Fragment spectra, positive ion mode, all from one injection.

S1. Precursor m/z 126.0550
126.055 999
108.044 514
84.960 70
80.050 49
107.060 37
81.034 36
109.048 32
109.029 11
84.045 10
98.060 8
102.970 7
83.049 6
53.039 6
Composition C6H8NO2+; not identified further. Estimated probability 1.00. Elutes at 367 s.
Annotated peaks: 80.050 C5H6N+ loss of CH2O2; 81.034 C5H5O+ loss of CH3NO; 108.044 C6H6NO+ loss of H2O; 126.055 C6H8NO2+ (precursor)

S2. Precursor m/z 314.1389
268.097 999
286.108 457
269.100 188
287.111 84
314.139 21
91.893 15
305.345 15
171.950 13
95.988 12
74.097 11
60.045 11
[M+H]+ of C18H19NO4: Coumarin 314, CCOC(=O)c1cc2cc3c4c(c2oc1=O)CCCN4CCC3. Estimated probability 0.94. Elutes at 367 s.
Ranked candidates for C18H19NO4 [M+H]+: Coumarin 314, CCOC(=O)c1cc2cc3c4c(c2oc1=O)CCCN4CCC3: 0.94; other: 0.06
Annotated peaks: 268.097 C16H14NO3+ loss of C2H6O; 286.108 C16H16NO4+ loss of C2H4; 314.139 C18H20NO4+ (precursor)

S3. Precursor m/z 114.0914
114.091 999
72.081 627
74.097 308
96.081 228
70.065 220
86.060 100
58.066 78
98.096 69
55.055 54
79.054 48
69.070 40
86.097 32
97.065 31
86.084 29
Composition C6H12NO+; not identified further. Estimated probability 1.00. Elutes at 369 s.
Annotated peaks: 55.055 C4H7+ loss of C2H5NO; 58.066 C3H8N+ loss of C3H4O; 69.070 C5H9+ loss of CH3NO; 70.065 C4H8N+ loss of C2H4O; 72.081 C4H10N+ loss of C2H2O; 79.054 C6H7+ loss of H2O + NH3; 86.060 C4H8NO+ loss of C2H4; 86.097 C5H12N+ loss of CO; 96.081 C6H10N+ loss of H2O; 97.065 C6H9O+ loss of NH3; 114.091 C6H12NO+ (precursor)

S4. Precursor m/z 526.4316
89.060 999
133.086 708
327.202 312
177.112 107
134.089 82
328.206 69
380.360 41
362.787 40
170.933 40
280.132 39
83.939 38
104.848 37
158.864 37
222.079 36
Likely formula C27H56O8 ([M+NH4]+, ion C27H60NO8+). Likely class: Organooxygen compounds. Estimated probability 0.96. Elutes at 371 s.
Ranked candidates for C27H56O8 [M+NH4]+: CCCCCCCCCCCCCOCCOCCOCCOCCOCCOCCOCCO: 0.19; CCCCCCCCCCCC(C)OCCOCCOCCOCCOCCOCCOCCO (in silico): 0.10; other: 0.71
Annotated peaks: 327.202 C14H31O8+ loss of C13H29N

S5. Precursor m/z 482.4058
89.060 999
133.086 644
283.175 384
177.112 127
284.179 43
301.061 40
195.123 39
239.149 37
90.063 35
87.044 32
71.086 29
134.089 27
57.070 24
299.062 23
Likely formula C25H52O7 ([M+NH4]+, ion C25H56NO7+). Estimated probability 0.92. Elutes at 372 s.
Ranked candidates for C25H52O7 [M+NH4]+: CCCCCCCCCCCCCOCCOCCOCCOCCOCCOCCO: 0.28; CCCCCCCCCCCC(C)OCCOCCOCCOCCOCCOCCO (in silico): 0.06; other: 0.66
Annotated peaks: 283.175 C12H27O7+ loss of C13H29N

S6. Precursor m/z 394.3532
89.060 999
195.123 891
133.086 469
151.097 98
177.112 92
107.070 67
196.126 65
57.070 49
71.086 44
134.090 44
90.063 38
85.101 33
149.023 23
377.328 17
Likely formula C21H44O5 ([M+NH4]+, ion C21H48NO5+). Likely class: Organooxygen compounds. Estimated probability 0.98. Elutes at 373 s.
Ranked candidates for C21H44O5 [M+NH4]+: 2-[2-[2-(2-tridecoxyethoxy)ethoxy]ethoxy]ethanol, CCCCCCCCCCCCCOCCOCCOCCOCCO: 0.13; 2-[2-[2-(2-tridecan-7-yloxyethoxy)ethoxy]ethoxy]ethanol, CCCCCCC(CCCCCC)OCCOCCOCCOCCO: 0.06; CCCCCCCCCCCC(C)OCCOCCOCCOCCO (in silico): 0.04; other: 0.77
Annotated peaks: 57.070 C4H9+; 71.086 C5H11+; 107.070 C4H11O3+; 151.097 C6H15O4+; 195.123 C8H19O5+ loss of C13H29N

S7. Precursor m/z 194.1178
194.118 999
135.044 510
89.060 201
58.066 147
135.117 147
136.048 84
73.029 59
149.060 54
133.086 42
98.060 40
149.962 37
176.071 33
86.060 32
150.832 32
Composition C11H16NO2+; not identified further. Estimated probability 0.99. Elutes at 374 s.
Ranked candidates: (3-carboxyphenyl)methyl-trimethylazanium, C[N+](C)(C)Cc1cccc(C(=O)O)c1 as [M]+: 0.22; (4-carboxyphenyl)methyl-trimethylazanium, C[N+](C)(C)Cc1ccc(C(=O)O)cc1 as [M]+: 0.17; 1,3-Benzodioxolylbutanamine, CCC(N)Cc1ccc2c(c1)OCO2 as [M+H]+: 0.11; C[N+](C)(C)CC(=O)c1ccc(O)cc1 as [M]+ (in silico): 0.03; other: 0.47
Annotated peaks: 58.066 C3H8N+ loss of C8H8O2; 73.029 C3H5O2+ loss of C8H11N; 86.060 C4H8NO+ loss of C7H8O; 98.060 C5H8NO+ loss of C6H8O; 135.044 C8H7O2+ loss of C3H9N; 135.117 C10H15+ loss of CHNO2; 149.060 C9H9O2+ loss of C2H7N; 194.118 C11H16NO2+ (precursor)

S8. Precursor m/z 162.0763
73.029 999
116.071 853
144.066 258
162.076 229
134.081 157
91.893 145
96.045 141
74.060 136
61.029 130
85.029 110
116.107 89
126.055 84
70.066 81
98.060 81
Composition C6H12NO4+; not identified further. Estimated probability 1.00. Elutes at 374 s.
Annotated peaks: 61.029 C2H5O2+ loss of C4H7NO2; 70.066 C4H8N+ loss of C2H4O4; 73.029 C3H5O2+ loss of C3H7NO2; 74.060 C3H8NO+ loss of C3H4O3; 85.029 C4H5O2+ loss of C2H7NO2; 96.045 C5H6NO+ loss of CH6O3; 98.060 C5H8NO+ loss of CH2O2 + H2O; 116.071 C5H10NO2+ loss of CH2O2; 126.055 C6H8NO2+ loss of 2 H2O; 134.081 C5H12NO3+ loss of CO; 144.066 C6H10NO3+ loss of H2O; 162.076 C6H12NO4+ (precursor)

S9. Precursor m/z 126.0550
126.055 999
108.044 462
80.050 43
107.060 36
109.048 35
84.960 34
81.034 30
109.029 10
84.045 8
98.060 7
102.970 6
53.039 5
Composition C6H8NO2+; not identified further. Estimated probability 1.00. Elutes at 377 s.
Annotated peaks: 80.050 C5H6N+ loss of CH2O2; 81.034 C5H5O+ loss of CH3NO; 108.044 C6H6NO+ loss of H2O; 126.055 C6H8NO2+ (precursor)

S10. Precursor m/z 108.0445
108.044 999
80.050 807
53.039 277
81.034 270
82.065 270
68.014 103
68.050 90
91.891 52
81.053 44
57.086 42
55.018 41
Composition C6H6NO+; not identified further. Estimated probability 0.99. Elutes at 378 s.
Annotated peaks: 53.039 C4H5+ loss of C2HNO; 55.018 C3H3O+ loss of C3H3N; 68.014 C3H2NO+ loss of C3H4; 80.050 C5H6N+ loss of CO; 81.034 C5H5O+ loss of HCN; 108.044 C6H6NO+ (precursor)

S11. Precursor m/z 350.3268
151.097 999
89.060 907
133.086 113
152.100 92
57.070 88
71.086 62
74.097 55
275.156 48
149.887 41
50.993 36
Likely formula C19H40O4 ([M+NH4]+, ion C19H44NO4+). Estimated probability 0.94. Elutes at 385 s.
Ranked candidates for C19H40O4 [M+NH4]+: 2-[2-(2-tridecoxyethoxy)ethoxy]ethanol, CCCCCCCCCCCCCOCCOCCOCCO: 0.50; 2-[2-(2-tridecan-2-yloxyethoxy)ethoxy]ethanol, CCCCCCCCCCCC(C)OCCOCCOCCO: 0.09; other: 0.41
Annotated peaks: 57.070 C4H9+; 71.086 C5H11+; 151.097 C6H15O4+ loss of C13H29N

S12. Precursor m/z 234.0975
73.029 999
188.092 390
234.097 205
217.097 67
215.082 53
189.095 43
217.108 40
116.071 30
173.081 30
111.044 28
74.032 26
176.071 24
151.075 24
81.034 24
Composition C9H16NO6+; not identified further. Likely class: Carboxylic acids and derivatives. Estimated probability 0.99. Elutes at 385 s.
Ranked candidates for C9H15NO6 [M+H]+: 2-[bis(2-formyloxyethyl)amino]ethyl formate, O=COCCN(CCOC=O)CCOC=O: 0.42; 3-[bis(2-formyloxyethyl)amino]propanoic acid, O=COCCN(CCOC=O)CCC(=O)O: 0.05; 3-[bis(2-carboxyethyl)amino]propanoic acid, O=C(O)CCN(CCC(=O)O)CCC(=O)O: 0.04; other: 0.49
Annotated peaks: 73.029 C3H5O2+ loss of C6H11NO4; 188.092 C8H14NO4+ loss of CH2O2; 234.097 C9H16NO6+ (precursor)

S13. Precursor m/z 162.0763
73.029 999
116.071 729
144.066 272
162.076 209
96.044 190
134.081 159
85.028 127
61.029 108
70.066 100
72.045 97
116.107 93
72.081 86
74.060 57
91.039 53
Composition C6H12NO4+; not identified further. Estimated probability 1.00. Elutes at 387 s.
Annotated peaks: 61.029 C2H5O2+ loss of C4H7NO2; 70.066 C4H8N+ loss of C2H4O4; 72.045 C3H6NO+ loss of C3H6O3; 72.081 C4H10N+ loss of C2H2O4; 73.029 C3H5O2+ loss of C3H7NO2; 74.060 C3H8NO+ loss of C3H4O3; 85.028 C4H5O2+ loss of C2H7NO2; 91.039 C3H7O3+ loss of C3H5NO; 96.044 C5H6NO+ loss of CH6O3; 116.071 C5H10NO2+ loss of CH2O2; 134.081 C5H12NO3+ loss of CO; 144.066 C6H10NO3+ loss of H2O; 162.076 C6H12NO4+ (precursor)

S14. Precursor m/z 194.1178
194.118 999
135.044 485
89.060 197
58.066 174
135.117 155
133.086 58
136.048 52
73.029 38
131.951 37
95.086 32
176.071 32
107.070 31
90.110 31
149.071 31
Composition C11H16NO2+; not identified further. Estimated probability 0.99. Elutes at 387 s.
Ranked candidates: (3-carboxyphenyl)methyl-trimethylazanium, C[N+](C)(C)Cc1cccc(C(=O)O)c1 as [M]+: 0.22; (4-carboxyphenyl)methyl-trimethylazanium, C[N+](C)(C)Cc1ccc(C(=O)O)cc1 as [M]+: 0.17; 1,3-Benzodioxolylbutanamine, CCC(N)Cc1ccc2c(c1)OCO2 as [M+H]+: 0.11; C[N+](C)(C)CC(=O)c1ccc(O)cc1 as [M]+ (in silico): 0.03; other: 0.47
Annotated peaks: 58.066 C3H8N+ loss of C8H8O2; 73.029 C3H5O2+ loss of C8H11N; 95.086 C7H11+ loss of C4H5NO2; 135.044 C8H7O2+ loss of C3H9N; 135.117 C10H15+ loss of CHNO2; 194.118 C11H16NO2+ (precursor)

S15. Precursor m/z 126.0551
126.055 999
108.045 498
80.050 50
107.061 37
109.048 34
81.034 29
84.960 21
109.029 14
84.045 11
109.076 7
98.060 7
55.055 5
Composition C6H8NO2+; not identified further. Estimated probability 1.00. Elutes at 388 s.
Annotated peaks: 80.050 C5H6N+ loss of CH2O2; 81.034 C5H5O+ loss of CH3NO; 108.045 C6H6NO+ loss of H2O; 126.055 C6H8NO2+ (precursor)

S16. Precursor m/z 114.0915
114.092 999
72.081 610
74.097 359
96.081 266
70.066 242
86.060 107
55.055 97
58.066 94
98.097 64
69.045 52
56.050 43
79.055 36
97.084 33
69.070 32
Composition C6H12NO+; not identified further. Estimated probability 1.00. Elutes at 388 s.
Annotated peaks: 55.055 C4H7+ loss of C2H5NO; 56.050 C3H6N+ loss of C3H6O; 58.066 C3H8N+ loss of C3H4O; 69.070 C5H9+ loss of CH3NO; 70.066 C4H8N+ loss of C2H4O; 72.081 C4H10N+ loss of C2H2O; 79.055 C6H7+ loss of H2O + NH3; 86.060 C4H8NO+ loss of C2H4; 96.081 C6H10N+ loss of H2O; 114.092 C6H12NO+ (precursor)

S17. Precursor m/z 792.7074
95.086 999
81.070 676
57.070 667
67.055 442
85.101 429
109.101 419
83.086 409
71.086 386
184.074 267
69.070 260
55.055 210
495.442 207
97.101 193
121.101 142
Best ion formula, uncertain: C49H94NO6+. Elutes at 395 s.
Annotated peaks: 55.055 C4H7+; 57.070 C4H9+; 67.055 C5H7+; 69.070 C5H9+; 71.086 C5H11+; 81.070 C6H9+; 83.086 C6H11+; 85.101 C6H13+; 95.086 C7H11+; 97.101 C7H13+; 109.101 C8H13+; 121.101 C9H13+; 184.074 C9H12O4+•; 495.442 C31H59O4+

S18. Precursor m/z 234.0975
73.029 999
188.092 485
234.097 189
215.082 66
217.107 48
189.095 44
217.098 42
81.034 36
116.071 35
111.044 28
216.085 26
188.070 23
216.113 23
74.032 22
Composition C9H16NO6+; not identified further. Estimated probability 0.99. Elutes at 396 s.
Ranked candidates for C9H15NO6 [M+H]+: 2-[bis(2-formyloxyethyl)amino]ethyl formate, O=COCCN(CCOC=O)CCOC=O: 0.42; 3-[bis(2-formyloxyethyl)amino]propanoic acid, O=COCCN(CCOC=O)CCC(=O)O: 0.05; 3-[bis(2-carboxyethyl)amino]propanoic acid, O=C(O)CCN(CCC(=O)O)CCC(=O)O: 0.04; other: 0.49
Annotated peaks: 73.029 C3H5O2+ loss of C6H11NO4; 188.092 C8H14NO4+ loss of CH2O2; 234.097 C9H16NO6+ (precursor)

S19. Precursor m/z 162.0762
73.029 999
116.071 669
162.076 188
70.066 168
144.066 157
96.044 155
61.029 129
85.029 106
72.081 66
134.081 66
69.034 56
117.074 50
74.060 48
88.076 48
Composition C6H12NO4+; not identified further. Estimated probability 1.00. Elutes at 397 s.
Annotated peaks: 61.029 C2H5O2+ loss of C4H7NO2; 69.034 C4H5O+ loss of C2H7NO3; 70.066 C4H8N+ loss of C2H4O4; 72.081 C4H10N+ loss of C2H2O4; 73.029 C3H5O2+ loss of C3H7NO2; 74.060 C3H8NO+ loss of C3H4O3; 85.029 C4H5O2+ loss of C2H7NO2; 88.076 C4H10NO+ loss of C2H2O3; 96.044 C5H6NO+ loss of CH6O3; 116.071 C5H10NO2+ loss of CH2O2; 134.081 C5H12NO3+ loss of CO; 144.066 C6H10NO3+ loss of H2O; 162.076 C6H12NO4+ (precursor)

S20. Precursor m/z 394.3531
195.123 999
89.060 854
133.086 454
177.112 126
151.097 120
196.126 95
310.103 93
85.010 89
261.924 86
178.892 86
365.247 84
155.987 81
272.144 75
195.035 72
Likely formula C21H44O5 ([M+NH4]+, ion C21H48NO5+). Estimated probability 0.96. Elutes at 397 s.
Ranked candidates for C21H44O5 [M+NH4]+: 2-[2-[2-(2-tridecoxyethoxy)ethoxy]ethoxy]ethanol, CCCCCCCCCCCCCOCCOCCOCCOCCO: 0.13; 2-[2-[2-(2-tridecan-7-yloxyethoxy)ethoxy]ethoxy]ethanol, CCCCCCC(CCCCCC)OCCOCCOCCOCCO: 0.06; CCCCCCCCCCCC(C)OCCOCCOCCOCCO (in silico): 0.04; other: 0.77
Annotated peaks: 151.097 C6H15O4+; 195.123 C8H19O5+ loss of C13H29N

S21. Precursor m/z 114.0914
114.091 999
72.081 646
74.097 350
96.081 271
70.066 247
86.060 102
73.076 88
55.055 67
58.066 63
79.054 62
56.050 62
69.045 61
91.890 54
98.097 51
Composition C6H12NO+; not identified further. Estimated probability 1.00. Elutes at 399 s.
Annotated peaks: 55.055 C4H7+ loss of C2H5NO; 56.050 C3H6N+ loss of C3H6O; 58.066 C3H8N+ loss of C3H4O; 70.066 C4H8N+ loss of C2H4O; 72.081 C4H10N+ loss of C2H2O; 79.054 C6H7+ loss of H2O + NH3; 86.060 C4H8NO+ loss of C2H4; 96.081 C6H10N+ loss of H2O; 114.091 C6H12NO+ (precursor)

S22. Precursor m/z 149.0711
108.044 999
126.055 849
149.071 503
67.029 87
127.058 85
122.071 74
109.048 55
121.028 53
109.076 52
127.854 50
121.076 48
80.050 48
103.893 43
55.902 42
Composition C8H9N2O+; not identified further. Estimated probability 0.99. Elutes at 404 s.
Annotated peaks: 67.029 C3H3N2+ loss of C5H6O; 80.050 C5H6N+ loss of C3H3NO; 108.044 C6H6NO+ loss of C2H3N; 121.076 C7H9N2+ loss of CO; 149.071 C8H9N2O+ (precursor)

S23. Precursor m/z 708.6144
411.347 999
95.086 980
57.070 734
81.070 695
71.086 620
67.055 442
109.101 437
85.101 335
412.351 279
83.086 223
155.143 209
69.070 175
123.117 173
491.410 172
triacylglycerol; TG 40:2; C43H78O6; [M+NH4]+. Elutes at 405 s.
Annotated peaks: 57.070 C4H9+; 67.055 C5H7+; 69.070 C5H9+; 71.086 C5H11+; 81.070 C6H9+; 83.086 C6H11+; 85.101 C6H13+; 95.086 C7H11+; 109.101 C8H13+; 123.117 C9H15+; 155.143 C10H19O+; 411.347 C25H47O4+; 491.410 C31H55O4+

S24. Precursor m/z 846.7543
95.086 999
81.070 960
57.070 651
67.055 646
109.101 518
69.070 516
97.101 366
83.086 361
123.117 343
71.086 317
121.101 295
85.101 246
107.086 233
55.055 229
Likely formula C53H96O6 ([M+NH4]+, ion C53H100NO6+). Estimated probability 0.97. Elutes at 405 s.
Annotated peaks: 55.055 C4H7+; 57.070 C4H9+; 67.055 C5H7+; 69.070 C5H9+; 71.086 C5H11+; 81.070 C6H9+; 83.086 C6H11+; 85.101 C6H13+; 95.086 C7H11+; 97.101 C7H13+; 107.086 C8H11+; 109.101 C8H13+; 121.101 C9H13+; 123.117 C9H15+

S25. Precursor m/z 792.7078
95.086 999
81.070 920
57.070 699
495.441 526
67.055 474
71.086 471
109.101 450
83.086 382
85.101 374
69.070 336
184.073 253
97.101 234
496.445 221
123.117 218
[M+NH4]+ of TG 46:2, C49H90O6 (rule-based lipid annotation). Elutes at 406 s.
Annotated peaks: 57.070 C4H9+; 67.055 C5H7+; 69.070 C5H9+; 71.086 C5H11+; 81.070 C6H9+; 83.086 C6H11+; 85.101 C6H13+; 95.086 C7H11+; 97.101 C7H13+; 109.101 C8H13+; 123.117 C9H15+; 495.441 C31H59O4+

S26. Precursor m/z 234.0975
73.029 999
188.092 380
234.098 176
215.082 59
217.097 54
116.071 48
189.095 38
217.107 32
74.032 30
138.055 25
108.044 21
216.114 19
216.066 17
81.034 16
Composition C9H16NO6+; not identified further. Estimated probability 0.99. Elutes at 408 s.
Ranked candidates for C9H15NO6 [M+H]+: 2-[bis(2-formyloxyethyl)amino]ethyl formate, O=COCCN(CCOC=O)CCOC=O: 0.42; 3-[bis(2-formyloxyethyl)amino]propanoic acid, O=COCCN(CCOC=O)CCC(=O)O: 0.05; 3-[bis(2-carboxyethyl)amino]propanoic acid, O=C(O)CCN(CCC(=O)O)CCC(=O)O: 0.04; other: 0.49
Annotated peaks: 73.029 C3H5O2+ loss of C6H11NO4; 116.071 C5H10NO2+ loss of C4H6O4; 188.092 C8H14NO4+ loss of CH2O2; 234.098 C9H16NO6+ (precursor)

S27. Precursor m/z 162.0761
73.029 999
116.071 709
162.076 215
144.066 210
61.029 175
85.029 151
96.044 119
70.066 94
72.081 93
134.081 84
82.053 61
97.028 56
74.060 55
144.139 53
Composition C6H12NO4+; not identified further. Estimated probability 1.00. Elutes at 408 s.
Annotated peaks: 61.029 C2H5O2+ loss of C4H7NO2; 70.066 C4H8N+ loss of C2H4O4; 72.081 C4H10N+ loss of C2H2O4; 73.029 C3H5O2+ loss of C3H7NO2; 74.060 C3H8NO+ loss of C3H4O3; 85.029 C4H5O2+ loss of C2H7NO2; 96.044 C5H6NO+ loss of CH6O3; 97.028 C5H5O2+ loss of CH7NO2; 116.071 C5H10NO2+ loss of CH2O2; 134.081 C5H12NO3+ loss of CO; 144.066 C6H10NO3+ loss of H2O; 162.076 C6H12NO4+ (precursor)

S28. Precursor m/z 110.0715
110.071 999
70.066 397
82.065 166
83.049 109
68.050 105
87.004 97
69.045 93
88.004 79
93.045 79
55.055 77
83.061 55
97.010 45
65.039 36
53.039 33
Likely formula C5H7N3 ([M+H]+, ion C5H8N3+). Estimated probability 0.95. Elutes at 409 s.
Ranked candidates for C5H7N3 [M+H]+: 2-amino-4-methylpyrimidine, Cc1ccnc(N)n1: 0.14; 2-methylpyrimidin-4-amine, Cc1nccc(N)n1: 0.04; other: 0.82
Annotated peaks: 53.039 C4H5+ loss of CH3N3; 55.055 C4H7+ loss of CHN3; 68.050 C4H6N+ loss of CH2N2; 69.045 C3H5N2+ loss of C2H3N; 70.066 C4H8N+ loss of CN2; 83.061 C4H7N2+ loss of HCN; 93.045 C5H5N2+ loss of NH3; 110.071 C5H8N3+ (precursor)

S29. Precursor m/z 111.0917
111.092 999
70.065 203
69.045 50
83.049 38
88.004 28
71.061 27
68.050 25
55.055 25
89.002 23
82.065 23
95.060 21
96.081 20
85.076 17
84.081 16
Composition C6H11N2+; not identified further. Estimated probability 1.00. Elutes at 409 s.
Annotated peaks: 55.055 C4H7+ loss of C2H4N2; 68.050 C4H6N+ loss of C2H5N; 69.045 C3H5N2+ loss of C3H6; 70.065 C4H8N+ loss of C2H3N; 71.061 C3H7N2+ loss of C3H4; 82.065 C5H8N+ loss of CH3N; 84.081 C5H10N+ loss of HCN; 85.076 C4H9N2+ loss of C2H2; 95.060 C5H7N2+ loss of CH4; 111.092 C6H11N2+ (precursor)

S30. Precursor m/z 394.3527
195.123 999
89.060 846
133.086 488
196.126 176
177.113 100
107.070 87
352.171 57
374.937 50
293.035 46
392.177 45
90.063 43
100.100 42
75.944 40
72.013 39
Likely formula C21H44O5 ([M+NH4]+, ion C21H48NO5+). Likely class: Organooxygen compounds. Estimated probability 0.97. Elutes at 412 s.
Ranked candidates for C21H44O5 [M+NH4]+: 2-[2-[2-(2-tridecoxyethoxy)ethoxy]ethoxy]ethanol, CCCCCCCCCCCCCOCCOCCOCCOCCO: 0.13; 2-[2-[2-(2-tridecan-7-yloxyethoxy)ethoxy]ethoxy]ethanol, CCCCCCC(CCCCCC)OCCOCCOCCOCCO: 0.06; CCCCCCCCCCCC(C)OCCOCCOCCOCCO (in silico): 0.04; other: 0.77
Annotated peaks: 107.070 C4H11O3+; 195.123 C8H19O5+ loss of C13H29N

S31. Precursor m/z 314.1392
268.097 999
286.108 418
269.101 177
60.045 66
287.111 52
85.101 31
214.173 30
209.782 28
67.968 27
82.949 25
[M+H]+ of C18H19NO4: Coumarin 314, CCOC(=O)c1cc2cc3c4c(c2oc1=O)CCCN4CCC3. Estimated probability 0.93. Elutes at 413 s.
Ranked candidates for C18H19NO4 [M+H]+: Coumarin 314, CCOC(=O)c1cc2cc3c4c(c2oc1=O)CCCN4CCC3: 0.93; other: 0.07
Annotated peaks: 60.045 C2H6NO+; 268.097 C16H14NO3+ loss of C2H6O; 286.108 C16H16NO4+ loss of C2H4

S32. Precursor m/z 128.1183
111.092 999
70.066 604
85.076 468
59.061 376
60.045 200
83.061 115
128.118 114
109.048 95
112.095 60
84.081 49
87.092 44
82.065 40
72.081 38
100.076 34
Composition C6H14N3+; not identified further. Estimated probability 1.00. Elutes at 414 s.
Ranked candidates for C6H13N3 [M+H]+: 2-(2-methyl-4,5-dihydroimidazol-1-yl)ethanamine, CC1=NCCN1CCN: 0.10; other: 0.90
Annotated peaks: 59.061 C2H7N2+ loss of C4H7N; 70.066 C4H8N+ loss of C2H6N2; 83.061 C4H7N2+ loss of C2H7N; 84.081 C5H10N+ loss of CH4N2; 85.076 C4H9N2+ loss of C2H5N; 87.092 C4H11N2+ loss of C2H3N; 111.092 C6H11N2+ loss of NH3; 128.118 C6H14N3+ (precursor)

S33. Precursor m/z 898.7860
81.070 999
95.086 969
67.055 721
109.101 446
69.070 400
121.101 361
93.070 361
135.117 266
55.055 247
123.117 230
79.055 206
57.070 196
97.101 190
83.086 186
Likely formula C57H100O6 ([M+NH4]+, ion C57H104NO6+). Likely class: Glycerolipids. Estimated probability 0.90. Elutes at 416 s.
Annotated peaks: 55.055 C4H7+; 57.070 C4H9+; 67.055 C5H7+; 69.070 C5H9+; 79.055 C6H7+; 81.070 C6H9+; 83.086 C6H11+; 93.070 C7H9+; 95.086 C7H11+; 97.101 C7H13+; 109.101 C8H13+; 121.101 C9H13+; 123.117 C9H15+; 135.117 C10H15+

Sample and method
Acquired on: Q Exactive
Study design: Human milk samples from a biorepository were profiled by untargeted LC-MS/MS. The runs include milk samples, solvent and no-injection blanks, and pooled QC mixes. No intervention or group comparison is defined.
Run type: pooled QC
Method: pooled QC mix
